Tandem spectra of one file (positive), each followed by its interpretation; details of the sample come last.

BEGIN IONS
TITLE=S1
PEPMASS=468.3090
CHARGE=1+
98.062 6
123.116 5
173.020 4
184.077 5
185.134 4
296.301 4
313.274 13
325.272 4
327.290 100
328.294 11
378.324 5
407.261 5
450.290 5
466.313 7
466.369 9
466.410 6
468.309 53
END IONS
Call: The ion is C22H47NO7P+. Class: Glycerophospholipids. Estimated probability 0.99. RT 469 s.
Peaks: 184.077: C12H10NO+; 313.274: C19H37O3+; 325.272: C20H37O3+; 327.290: C20H39O3+; 468.309: precursor

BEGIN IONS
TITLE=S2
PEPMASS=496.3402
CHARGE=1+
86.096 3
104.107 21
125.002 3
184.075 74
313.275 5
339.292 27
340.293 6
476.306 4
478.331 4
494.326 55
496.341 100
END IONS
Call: Lipid: LPC 16:0 (C24H50NO7P, [M+H]+). RT 469 s.
Peaks: 86.096: C5H12N+; 104.107: C5H14NO+; 313.275: C19H37O3+; 339.292: C21H39O3+; 478.331: C24H49NO6P+ loss of H2O; 496.341: precursor

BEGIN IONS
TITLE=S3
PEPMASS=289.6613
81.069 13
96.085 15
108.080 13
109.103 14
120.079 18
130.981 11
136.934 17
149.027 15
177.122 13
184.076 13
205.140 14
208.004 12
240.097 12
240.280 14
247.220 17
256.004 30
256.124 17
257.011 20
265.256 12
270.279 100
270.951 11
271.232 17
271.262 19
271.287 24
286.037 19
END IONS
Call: Unassigned. RT 474 s.

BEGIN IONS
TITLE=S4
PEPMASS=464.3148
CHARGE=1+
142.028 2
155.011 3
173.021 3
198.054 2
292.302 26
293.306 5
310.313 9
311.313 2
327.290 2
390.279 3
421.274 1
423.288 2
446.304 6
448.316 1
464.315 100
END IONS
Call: C23H47NO6P+; most likely C23H46NO6P as [M+H]+. No structure assigned. Class: Glycerophospholipids. Estimated probability 0.97. RT 478 s.
Peaks: 142.028: C2H9NO4P+; 155.011: C3H8O5P+; 173.021: C3H10O6P+; 198.054: C5H13NO5P+; 292.302: C20H38N+; 310.313: C20H40NO+; 327.290: C20H39O3+; 390.279: C20H41NO4P+ loss of C3H6O2; 421.274: C21H42O6P+ loss of C2H5N; 423.288: C21H44O6P+ loss of C2H3N; 446.304: C23H45NO5P+ loss of H2O; 464.315: precursor
Possible structures for C23H46NO6P [M+H]+ (probability): CCCCCC=CCC=CCCCCCCCCNCCOP(=O)(O)OCC(O)CO (in silico), p=14%; something else, p=86%

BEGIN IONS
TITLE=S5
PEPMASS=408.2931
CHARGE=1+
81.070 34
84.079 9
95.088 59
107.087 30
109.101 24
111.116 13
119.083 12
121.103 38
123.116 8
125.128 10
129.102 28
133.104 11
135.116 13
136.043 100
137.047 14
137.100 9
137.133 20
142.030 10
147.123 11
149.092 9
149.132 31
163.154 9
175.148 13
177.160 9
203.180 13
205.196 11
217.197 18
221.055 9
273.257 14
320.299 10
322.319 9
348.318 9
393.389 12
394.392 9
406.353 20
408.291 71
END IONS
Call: C24H42NO2S+; most likely C24H41NO2S as [M+H]+. No structure assigned. Class: Prenol lipids. Estimated probability 0.91. RT 486 s.
Peaks: 81.070: C6H9+; 107.087: C8H11+; 109.101: C8H13+; 111.116: C8H15+; 133.104: C7H17S+; 135.116: C10H15+; 136.043: C4H10NO2S+; 137.133: C10H17+; 149.132: C11H17+; 175.148: C13H19+; 203.180: C15H23+; 205.196: C15H25+; 273.257: C20H33+; 408.291: precursor
Possible structures for C24H41NO2S [M+H]+ (probability): COC(=O)C(N)CSCC=C(C)CCC=C(C)CCC=C(C)CCC=C(C)C, p=33%; COC(=O)C(CS)NCC=C(C)CCC=C(C)CCC=C(C)CCC=C(C)C, p=5%; COC(=O)C(N)CSC(C=C(C)CCC=C(C)C)CC=C(C)CCC=C(C)C, p=3%; something else, p=59%

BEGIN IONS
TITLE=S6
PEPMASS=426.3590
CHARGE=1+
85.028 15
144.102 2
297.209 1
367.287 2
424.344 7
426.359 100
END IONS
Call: CAR 18:1, C25H47NO4, [M+H]+; acylcarnitine by its class-specific fragments. RT 491 s.
Peaks: 85.028: C4H5O2+; 144.102: C7H14NO2+; 367.287: C22H39O4+ loss of C3H9N; 426.359: precursor

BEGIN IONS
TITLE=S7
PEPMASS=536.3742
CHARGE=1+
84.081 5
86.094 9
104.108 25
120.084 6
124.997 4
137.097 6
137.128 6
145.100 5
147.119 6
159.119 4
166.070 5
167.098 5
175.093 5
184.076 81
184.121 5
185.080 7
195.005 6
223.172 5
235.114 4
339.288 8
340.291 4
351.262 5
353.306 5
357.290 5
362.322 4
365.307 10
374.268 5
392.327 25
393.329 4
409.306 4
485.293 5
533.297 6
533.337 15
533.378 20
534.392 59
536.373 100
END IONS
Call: Fragments are those of a lysophosphatidylcholine. Mass fits LPC 19:1, C27H54NO7P, as [M+H]+. RT 495 s.
Peaks: 84.081: C5H10N+; 104.108: C5H14NO+; 137.097: C9H13O+; 184.076: C12H10NO+; 195.005: C5H8O6P+; 235.114: C17H15O+; 339.288: C21H39O3+; 353.306: C22H41O3+; 365.307: C23H41O3+; 392.327: C21H47NO3P+; 409.306: C21H46O5P+; 536.373: precursor

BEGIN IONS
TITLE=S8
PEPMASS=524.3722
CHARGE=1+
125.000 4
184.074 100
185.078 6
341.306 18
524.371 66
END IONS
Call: The ion is C26H55NO7P+. Class: Glycerophospholipids. Estimated probability 1.00. RT 496 s.
Peaks: 125.000: C2H6O4P+; 184.074: C5H15NO4P+; 341.306: C21H41O3+; 524.371: precursor

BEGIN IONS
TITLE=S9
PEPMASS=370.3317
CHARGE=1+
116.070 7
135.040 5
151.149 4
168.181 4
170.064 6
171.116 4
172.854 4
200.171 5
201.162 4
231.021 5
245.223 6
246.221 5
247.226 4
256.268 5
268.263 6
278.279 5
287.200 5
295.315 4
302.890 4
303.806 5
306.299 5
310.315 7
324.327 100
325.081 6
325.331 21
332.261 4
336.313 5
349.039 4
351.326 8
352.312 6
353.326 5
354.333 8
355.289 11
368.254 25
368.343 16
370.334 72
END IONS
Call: The ion is C22H44NO3+. Estimated probability 0.98. RT 497 s.
Peaks: 116.070: C5H10NO2+; 151.149: C11H19+; 247.226: C14H31O3+; 268.263: C17H34NO+; 324.327: C21H42NO+ loss of CH2O2; 370.334: precursor

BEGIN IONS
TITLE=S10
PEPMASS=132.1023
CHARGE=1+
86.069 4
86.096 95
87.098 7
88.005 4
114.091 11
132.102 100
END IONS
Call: C6H14NO2+; most likely C6H13NO2 as [M+H]+. No structure assigned. Class: Carboxylic acids and derivatives. Estimated probability 0.97. RT 499 s.
Peaks: 86.096: C5H12N+ loss of CH2O2; 114.091: C6H12NO+ loss of H2O; 132.102: precursor
Possible structures for C6H13NO2 [M+H]+ (probability): Isoleucine, CCC(C)C(N)C(=O)O, p=15%; something else, p=85%

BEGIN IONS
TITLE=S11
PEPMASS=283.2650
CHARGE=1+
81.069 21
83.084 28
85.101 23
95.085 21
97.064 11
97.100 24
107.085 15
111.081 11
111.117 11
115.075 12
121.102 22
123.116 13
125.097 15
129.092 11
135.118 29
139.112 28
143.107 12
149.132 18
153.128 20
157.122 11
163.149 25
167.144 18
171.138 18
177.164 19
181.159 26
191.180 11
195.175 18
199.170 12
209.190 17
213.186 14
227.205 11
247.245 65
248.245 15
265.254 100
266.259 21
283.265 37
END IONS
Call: The ion is C18H35O2+. Estimated probability 1.00. RT 507 s.
Peaks: 81.069: C6H9+; 85.101: C6H13+; 95.085: C7H11+; 97.064: C6H9O+; 107.085: C8H11+; 111.081: C7H11O+; 111.117: C8H15+; 115.075: C6H11O2+; 121.102: C9H13+; 125.097: C8H13O+; 129.092: C7H13O2+; 135.118: C10H15+; 139.112: C9H15O+; 143.107: C8H15O2+; 149.132: C11H17+; 153.128: C10H17O+; 157.122: C9H17O2+; 167.144: C11H19O+; 171.138: C10H19O2+; 181.159: C12H21O+; 195.175: C13H23O+ loss of C5H12O; 199.170: C12H23O2+ loss of C6H12; 209.190: C14H25O+ loss of C4H10O; 213.186: C13H25O2+ loss of C5H10; 265.254: C18H33O+ loss of H2O; 283.265: precursor

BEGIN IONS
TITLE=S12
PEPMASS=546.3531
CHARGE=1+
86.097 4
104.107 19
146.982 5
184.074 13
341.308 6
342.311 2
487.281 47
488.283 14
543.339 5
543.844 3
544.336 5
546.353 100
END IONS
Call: C26H54NO7P, [M+Na]+: LPC 18:0 or an isomer (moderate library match). Belongs to lysophosphatidylcholine. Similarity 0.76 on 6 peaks. RT 509 s.
Peaks: 86.097: C5H12N+; 104.107: C5H14NO+; 146.982: C2H5NaO4P+; 487.281: C23H45NaO7P+ loss of C3H9N; 546.353: precursor

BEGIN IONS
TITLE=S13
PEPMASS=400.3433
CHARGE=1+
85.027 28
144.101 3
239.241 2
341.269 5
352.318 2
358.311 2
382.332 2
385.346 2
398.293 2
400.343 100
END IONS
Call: [M+H]+ of CAR 16:0, C23H45NO4 (rule-based lipid annotation). RT 512 s.
Peaks: 85.027: C4H5O2+; 144.101: C7H14NO2+; 341.269: C20H37O4+ loss of C3H9N; 382.332: C23H44NO3+ loss of H2O; 400.343: precursor

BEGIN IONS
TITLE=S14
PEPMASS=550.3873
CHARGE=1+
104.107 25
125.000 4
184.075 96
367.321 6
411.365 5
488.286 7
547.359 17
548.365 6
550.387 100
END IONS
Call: [M+H]+ of LPC 20:1, C28H56NO7P (rule-based lipid annotation). RT 520 s.
Peaks: 104.107: C5H14NO+; 125.000: C2H6O4P+; 184.075: C5H15NO4P+; 367.321: C23H43O3+; 550.387: precursor

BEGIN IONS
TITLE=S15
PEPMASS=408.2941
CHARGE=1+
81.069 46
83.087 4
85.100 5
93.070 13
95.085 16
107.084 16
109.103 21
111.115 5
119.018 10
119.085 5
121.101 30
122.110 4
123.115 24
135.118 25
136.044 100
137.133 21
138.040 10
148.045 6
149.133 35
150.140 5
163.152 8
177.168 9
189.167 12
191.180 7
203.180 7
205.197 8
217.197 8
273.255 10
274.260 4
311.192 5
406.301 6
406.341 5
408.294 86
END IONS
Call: C24H42NO2S+; most likely C24H41NO2S as [M+H]+. No structure assigned. Class: Prenol lipids. Estimated probability 0.95. RT 532 s.
Peaks: 81.069: C6H9+; 93.070: C7H9+; 95.085: C7H11+; 119.085: C9H11+; 121.101: C9H13+; 135.118: C10H15+; 136.044: C4H10NO2S+; 137.133: C10H17+; 149.133: C11H17+; 189.167: C11H25S+; 191.180: C14H23+; 203.180: C15H23+; 205.197: C15H25+; 217.197: C16H25+; 408.294: precursor
Possible structures for C24H41NO2S [M+H]+ (probability): COC(=O)C(N)CSCC=C(C)CCC=C(C)CCC=C(C)CCC=C(C)C, p=33%; COC(=O)C(CS)NCC=C(C)CCC=C(C)CCC=C(C)CCC=C(C)C, p=5%; COC(=O)C(N)CSC(C=C(C)CCC=C(C)C)CC=C(C)CCC=C(C)C, p=3%; something else, p=59%

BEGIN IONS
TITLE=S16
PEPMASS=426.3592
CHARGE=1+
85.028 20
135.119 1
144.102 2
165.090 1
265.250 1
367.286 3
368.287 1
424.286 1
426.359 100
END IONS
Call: CAR 18:1, C25H47NO4, [M+H]+ (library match). (acylcarnitine). RT 534 s.
Peaks: 85.028: C4H5O2+; 144.102: C7H14NO2+; 367.286: C22H39O4+ loss of C3H9N; 426.359: precursor

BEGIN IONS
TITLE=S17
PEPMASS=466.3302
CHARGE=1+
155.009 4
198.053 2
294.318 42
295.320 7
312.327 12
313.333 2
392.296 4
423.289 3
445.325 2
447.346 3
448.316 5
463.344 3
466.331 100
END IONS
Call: C23H49NO6P+; most likely C23H48NO6P as [M+H]+. No structure assigned. Class: Glycerophospholipids. Estimated probability 0.93. RT 538 s.
Peaks: 198.053: C5H13NO5P+; 294.318: C20H40N+; 312.327: C20H42NO+; 392.296: C20H43NO4P+ loss of C3H6O2; 423.289: C21H44O6P+ loss of C2H5N; 466.331: precursor
Possible structures for C23H48NO6P [M+H]+ (probability): CCCCCCCCC=CCCCCCCCCNCCOP(=O)(O)OCC(O)CO (in silico), p=9%; something else, p=91%

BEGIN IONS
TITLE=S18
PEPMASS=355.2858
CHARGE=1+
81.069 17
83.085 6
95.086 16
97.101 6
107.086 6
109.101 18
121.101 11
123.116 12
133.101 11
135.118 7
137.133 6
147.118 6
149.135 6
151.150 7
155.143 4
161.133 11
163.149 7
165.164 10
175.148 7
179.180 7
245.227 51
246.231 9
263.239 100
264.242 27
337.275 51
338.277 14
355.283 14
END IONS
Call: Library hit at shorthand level: MG 18:2 | C21H38O4 | [M+H]+. (monoacylglycerol). RT 542 s.
Peaks: 81.069: C6H9+; 83.085: C6H11+; 95.086: C7H11+; 97.101: C7H13+; 107.086: C8H11+; 109.101: C8H13+; 121.101: C9H13+; 123.116: C9H15+; 133.101: C10H13+; 135.118: C10H15+; 137.133: C10H17+; 147.118: C11H15+; 151.150: C11H19+; 155.143: C10H19O+; 161.133: C12H17+; 163.149: C12H19+; 165.164: C12H21+; 175.148: C13H19+; 179.180: C13H23+; 245.227: C18H29+; 263.239: C18H31O+ loss of C3H8O3; 337.275: C21H37O3+ loss of H2O; 355.283: precursor

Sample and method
Sample origin: Mus musculus
Acquired on: maXis
This injection: genotype: Cd8a knockout; time: 6 months; strain: C57Bl/6; extract: ethanol-water (9:1); antibiotics: none; method: reverse phase C18, ESI positive, maXis Impact HD; treatment: high-fat diet; health: NASH, obesity, CD8KO; material: feces
Study: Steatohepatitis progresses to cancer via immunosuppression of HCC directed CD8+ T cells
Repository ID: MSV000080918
